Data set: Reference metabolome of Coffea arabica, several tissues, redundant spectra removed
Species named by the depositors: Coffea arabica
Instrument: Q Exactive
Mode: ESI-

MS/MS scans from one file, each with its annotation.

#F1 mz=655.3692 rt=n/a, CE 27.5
57.0344	1
59.0138	3	C2H3O2-
61.9882	3
71.0136	1
85.0294	1
88.9880	1
93.0341	1
96.9600	1
121.0660	1
122.0372	1
135.0455	3	C8H7O2-
136.0529	37	C8H8O2-•
137.0565	1
149.0606	7	C9H9O2-
150.0685	4	C9H10O2-•
161.0242	1
162.0687	3
163.0761	1	C10H11O2-
164.0842	5	C10H12O2-•
165.0919	18	C10H13O2-
171.1026	1
191.0560	4	C7H11O6-
209.1181	3	C12H17O3-
227.1285	1
327.2172	10	C18H31O5-
429.3004	2	C27H41O4-
432.2871	4
446.3007	1
447.3110	13	C27H43O5-
448.3147	2
474.2982	1
475.3059	3	C28H43O6-
492.3076	3
493.3162	28
494.3196	4
655.3692	100	precursor
Result: C34H55O12-; most likely C34H56O12 as [M-H]-. No structure assigned.

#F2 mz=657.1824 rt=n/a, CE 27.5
81.0347	3
83.0139	4
93.0346	4	C6H5O-
95.0501	3
96.9600	6
97.0295	6	C5H5O2-
109.0295	19	C6H5O2-
121.0294	4
123.0452	14	C7H7O2-
125.0244	16	C6H5O3-
135.0451	5	C8H7O2-
137.0244	28	C7H5O3-
139.0401	4
149.0243	5	C8H5O3-
151.0399	8	C8H7O3-
161.0244	6	C9H5O3-
161.0607	5	C10H9O2-
164.0114	5
165.0191	7	C8H5O4-
173.0457	3
175.0398	3
179.0350	8	C9H7O4-
187.0402	5	C11H7O3-
188.0472	3
190.0273	5
191.0358	2
191.0559	15	C7H11O6-
203.0713	11	C12H11O3-
205.0504	13	C11H9O4-
221.0815	3
245.0816	16	C14H13O4-
289.0716	100	C15H13O6-
290.0753	8
367.1035	6	C17H19O9-
451.1241	8	C21H23O11-
657.1785	14	precursor
Result: Tentative composition C32H33O15-.

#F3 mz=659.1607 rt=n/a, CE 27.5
85.0294	8	C4H5O2-
87.0087	2
93.0345	8	C6H5O-
109.0294	4	C6H5O2-
111.0452	2
133.0295	10	C8H5O2-
135.0452	7	C8H7O2-
161.0242	4
173.0452	6	C7H9O5-
177.0190	4
179.0345	3
191.0559	100	C7H11O6-
192.0595	6
192.9963	5
193.9993	2
215.0559	5	C9H11O6-
229.0137	2
339.0500	5
351.0715	13
353.0874	9	C16H17O9-
385.0611	2
386.0624	2
467.0974	5
Result: C31H31O16-; most likely C31H32O16 as [M-H]-. No structure assigned.

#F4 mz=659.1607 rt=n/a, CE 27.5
85.0295	6	C4H5O2-
87.0087	3
93.0345	8	C6H5O-
109.0295	4	C6H5O2-
111.0451	2
133.0296	10	C8H5O2-
135.0451	8	C8H7O2-
161.0242	4
173.0452	6	C7H9O5-
177.0194	4
179.0351	4
191.0560	100	C7H11O6-
192.0591	4
215.0563	6	C9H11O6-
229.0141	2
261.0878	2
295.0603	2
299.0766	2
339.0507	5	C18H11O7-
351.0717	13	C16H15O9-
353.0872	12
467.0988	4
Result: C31H31O16-; most likely C31H32O16 as [M-H]-. No structure assigned.

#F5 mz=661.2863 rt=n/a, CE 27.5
59.0137	2
67.0189	2
71.0136	3
85.0295	9	C4H5O2-
87.0088	4
93.0346	17	C6H5O-
109.0294	2
111.0451	3
127.0402	2
132.0219	2
133.0295	10	C8H5O2-
134.0376	4
135.0452	34	C8H7O2-
137.0245	2
160.0158	2
161.0243	14	C9H5O3-
173.0454	19	C7H9O5-
177.0190	3
178.0270	3
179.0349	10	C9H7O4-
191.0560	100	C7H11O6-
192.0600	4
308.0905	3
309.2061	3
351.0718	7	C16H15O9-
352.0780	4
353.0867	3
399.1461	2
425.2334	5	C26H33O5-
443.2435	6	C26H35O6-
451.2154	2
469.2224	21
470.2264	2
487.2320	3
629.3181	3
661.2846	21	precursor
Result: Ion formula C34H45O13-; adduct and structure open.

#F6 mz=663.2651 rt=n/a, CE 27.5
59.0138	4	C2H3O2-
71.0138	4	C3H3O2-
73.0294	2
89.0244	4	C3H5O3-
96.9601	9
99.0089	4	C4H3O3-
107.0502	2
121.0296	4
133.0295	16	C8H5O2-
134.0374	9
135.0452	100	C8H7O2-
136.0485	4
161.0243	47	C9H5O3-
179.0349	61	C9H7O4-
180.0383	2
191.0559	2
251.0560	8	C12H11O6-
311.0769	13	C14H15O8-
353.0876	23	C16H17O9-
383.0980	24	C17H19O10-
384.1024	2
413.1085	38	C18H21O11-
414.1112	3
473.1295	9	C20H25O13-
631.2400	3
663.2657	22	precursor
Result: C33H43O14-; most likely C33H44O14 as [M-H]-. No structure assigned.

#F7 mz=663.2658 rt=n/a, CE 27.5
59.0138	7	C2H3O2-
71.0137	5	C3H3O2-
85.0295	2
89.0244	5	C3H5O3-
93.0345	2
96.9600	34
99.0087	3
101.0245	2
107.0505	3
113.0245	3
117.0346	2
119.0501	9	C8H7O-
133.0295	17	C8H5O2-
134.0376	8
135.0452	100	C8H7O2-
136.0486	4
145.0295	4
161.0243	46	C9H5O3-
163.0399	17	C9H7O3-
179.0348	54	C9H7O4-
180.0381	2
191.0559	5	C7H11O6-
319.1298	8
501.1935	3
587.2517	4	C31H39O11-
631.2396	5	C32H39O13-
663.2665	83	precursor
Result: C33H43O14-; most likely C33H44O14 as [M-H]-. No structure assigned.

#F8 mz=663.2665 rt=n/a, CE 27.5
59.0138	24	C2H3O2-
71.0137	5	C3H3O2-
96.9601	20
122.0615	10	C7H8NO-
124.0404	5	C6H6NO2-
136.0400	6	C7H6NO2-
150.0564	8	C8H8NO2-
191.0558	6	C7H11O6-
201.1030	18	C12H13N2O-
213.1035	11	C13H13N2O-
229.0983	20	C13H13N2O2-
229.1331	9
239.1187	11	C15H15N2O-
257.1297	8	C15H17N2O2-
273.1239	7
289.1190	6	C15H17N2O4-
301.1188	29
319.1297	100	C16H19N2O5-
320.1320	9
343.1299	6	C18H19N2O5-
365.1800	7
386.1497	6
404.1609	11	C20H24N2O7-•
432.1562	6	C24H22N3O5-
446.1715	5	C25H24N3O5-
527.2292	5	C29H35O9-
543.2811	6
545.2412	14
569.2408	11
587.2504	58	C32H35N4O7-
588.2552	9
613.2322	7	C33H33N4O8-
631.2404	87	C33H35N4O9-
632.2455	14
645.2560	7	C34H37N4O9-
663.2665	88	precursor
Result: C34H39N4O10-; most likely C34H40N4O10 as [M-H]-. No structure assigned.

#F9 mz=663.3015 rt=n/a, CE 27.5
67.0189	7	C4H3O-
71.0137	4
85.0295	6	C4H5O2-
87.0087	7	C3H3O3-
93.0345	42	C6H5O-
108.0216	2
109.0294	3
111.0451	5	C6H7O2-
124.0166	6
125.0242	4	C6H5O3-
133.0295	11	C8H5O2-
134.0375	7
135.0452	100	C8H7O2-
136.0480	2
137.0242	5	C7H5O3-
150.0322	5
151.0398	13	C8H7O3-
161.0245	5	C9H5O3-
173.0453	24	C7H9O5-
177.0192	4	C9H5O4-
178.0272	4
179.0348	21	C9H7O4-
191.0559	72	C7H11O6-
215.0557	3
271.1343	3
307.0825	5	C15H15O7-
308.0897	13	C15H16O7-•
351.0715	11
352.0793	13
353.0855	3
427.2484	4
445.2578	4
453.2283	6	C27H33O6-
471.2379	31
472.2422	4
663.3011	50	precursor
Result: Ion formula C34H47O13-; adduct and structure open.

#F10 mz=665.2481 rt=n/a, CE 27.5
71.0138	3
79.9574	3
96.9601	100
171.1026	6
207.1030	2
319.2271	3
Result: No confident match or formula.

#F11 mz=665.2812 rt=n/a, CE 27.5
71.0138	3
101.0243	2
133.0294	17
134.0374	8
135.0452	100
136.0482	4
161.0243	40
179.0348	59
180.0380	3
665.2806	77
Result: No annotation.

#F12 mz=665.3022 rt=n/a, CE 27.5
59.0138	80	C2H3O2-
71.0138	54	C3H3O2-
73.0294	12	C3H5O2-
79.9573	13
83.0138	7	C4H3O2-
85.0295	24	C4H5O2-
89.0244	23	C3H5O3-
95.0138	6	C5H3O2-
96.9601	87
101.0244	35	C4H5O3-
109.0296	6	C6H5O2-
113.0245	29	C5H5O3-
119.0350	8	C4H7O4-
125.0245	8	C6H5O3-
135.0454	9	C8H7O2-
161.0249	7	C9H5O3-
161.0458	9	C6H9O5-
173.0449	8
177.0189	9	C9H5O4-
189.0190	9
191.0559	31	C7H11O6-
231.0693	16
239.0671	8
319.1301	9
320.1326	11
341.0662	25	C18H13O7-
365.1789	30
383.1879	11
417.2482	8
561.2913	100	C27H45O12-
562.2946	12
579.3015	69	C27H47O13-
580.3035	8
589.2559	12
621.3119	21	C29H49O14-
633.2462	22
Result: C30H49O16-; most likely C30H50O16 as [M-H]-. No structure assigned.

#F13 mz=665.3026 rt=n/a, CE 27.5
55.0186	3
59.0138	67	C2H3O2-
71.0138	53	C3H3O2-
72.9931	2
73.0294	10	C3H5O2-
83.0138	6	C4H3O2-
85.0294	21	C4H5O2-
87.0088	5	C3H3O3-
87.0451	2
89.0244	23	C3H5O3-
93.0347	3
95.0139	5	C5H3O2-
96.9600	10
99.0088	5	C4H3O3-
101.0244	28	C4H5O3-
113.0245	26	C5H5O3-
116.9282	5
119.0350	7	C4H7O4-
125.0244	5	C6H5O3-
135.0452	5	C8H7O2-
143.0347	4	C6H7O4-
161.0247	5	C9H5O3-
161.0455	10	C6H9O5-
163.0398	3
167.0350	3
173.0452	2
179.0349	3
191.0558	11	C7H11O6-
399.2378	7
417.2488	8	C21H37O8-
561.2914	100	C27H45O12-
562.2944	12
579.3014	68	C27H47O13-
580.3057	8
621.3119	26	C29H49O14-
622.3171	4
Result: C30H49O16-; most likely C30H50O16 as [M-H]-. No structure assigned.

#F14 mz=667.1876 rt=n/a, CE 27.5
85.0295	6	C4H5O2-
93.0345	3
95.0139	2
96.9601	4
107.0503	4
108.0217	4
123.0089	3
151.0401	4
152.0113	3
166.9986	4
191.0560	100	C7H11O6-
192.0594	4
299.0773	5	C13H15O8-
313.0933	2
353.0875	14	C16H17O9-
Result: C30H35O17- fits the precursor and fragments; [M-H]- of C30H36O17. Structure not assigned.

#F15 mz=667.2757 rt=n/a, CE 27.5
57.0343	2
59.0137	5	C2H3O2-
60.9931	4	CHO3-
61.9881	3
67.0189	11	C4H3O-
69.0346	3
70.0269	2
71.0138	7	C3H3O2-
81.0346	2
83.0502	2
85.0296	5	C4H5O2-
87.0087	19	C3H3O3-
93.0345	97	C6H5O-
96.9601	4
105.0344	8	C7H5O-
109.0294	14	C6H5O2-
111.0451	15	C6H7O2-
123.0451	4
133.0295	62	C8H5O2-
135.0452	18	C8H7O2-
137.0242	2
150.0321	2
151.0400	3
155.0345	3
173.0453	47	C7H9O5-
177.0191	22	C9H5O4-
179.0346	9	C9H7O4-
191.0560	46	C7H11O6-
207.1019	3
215.0559	38	C9H11O6-
223.1334	3
225.1128	3
307.0819	6	C15H15O7-
351.0717	99	C16H15O9-
352.0744	7
667.2749	100	precursor
Result: C36H43O12-; most likely C36H44O12 as [M-H]-. No structure assigned.

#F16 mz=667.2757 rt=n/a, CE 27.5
59.0138	8	C2H3O2-
60.9931	5	CHO3-
61.9882	3
67.0189	12	C4H3O-
71.0139	9	C3H3O2-
81.0344	3
83.0501	3
85.0294	6	C4H5O2-
87.0088	19	C3H3O3-
93.0345	96	C6H5O-
95.0499	2
96.9601	7
101.0242	3
105.0346	8	C7H5O-
109.0295	13	C6H5O2-
111.0452	12	C6H7O2-
113.0243	2
121.0293	3
133.0295	57	C8H5O2-
135.0452	17	C8H7O2-
137.0243	3
150.0321	3
155.0354	4	C7H7O4-
161.0247	5	C9H5O3-
173.0454	71	C7H9O5-
174.0482	3
177.0191	23	C9H5O4-
179.0354	8	C9H7O4-
191.0560	45	C7H11O6-
215.0560	33	C9H11O6-
307.0814	4
351.0718	100	C16H15O9-
352.0760	7
607.3702	4
625.3791	5
667.2751	74	precursor
Result: C36H43O12-; most likely C36H44O12 as [M-H]-. No structure assigned.

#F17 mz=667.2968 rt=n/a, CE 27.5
59.0138	2
71.0138	3
101.0242	2
107.0502	2
123.0452	3
133.0295	17	C8H5O2-
134.0375	8
135.0452	100	C8H7O2-
136.0484	5
161.0244	46	C9H5O3-
167.0348	7	C8H7O4-
179.0349	58	C9H7O4-
180.0383	2
461.1285	2
667.2965	72	precursor
Result: C33H47O14-; most likely C33H48O14 as [M-H]-. No structure assigned.

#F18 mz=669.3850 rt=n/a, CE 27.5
57.0344	1
59.0137	1
61.9883	2
69.9636	1
71.0136	1
85.0295	1
96.9600	1
149.0606	5	C9H9O2-
150.0685	40	C9H10O2-•
151.0712	1
163.0764	10	C10H11O2-
164.0841	6	C10H12O2-•
171.1027	1
176.0843	1
177.0920	1
178.0996	3
179.1076	13	C11H15O2-
225.1129	1
281.2122	1
325.2369	1
327.2175	5	C18H31O5-
428.2943	1
443.3162	1
446.3026	7
447.3074	1
460.3195	1
461.3270	9	C28H45O5-
462.3294	2
488.3139	2
489.3193	2
506.3235	3
507.3318	26
508.3356	3
669.3849	100	precursor
Result: C35H57O12-; most likely C35H58O12 as [M-H]-. No structure assigned.
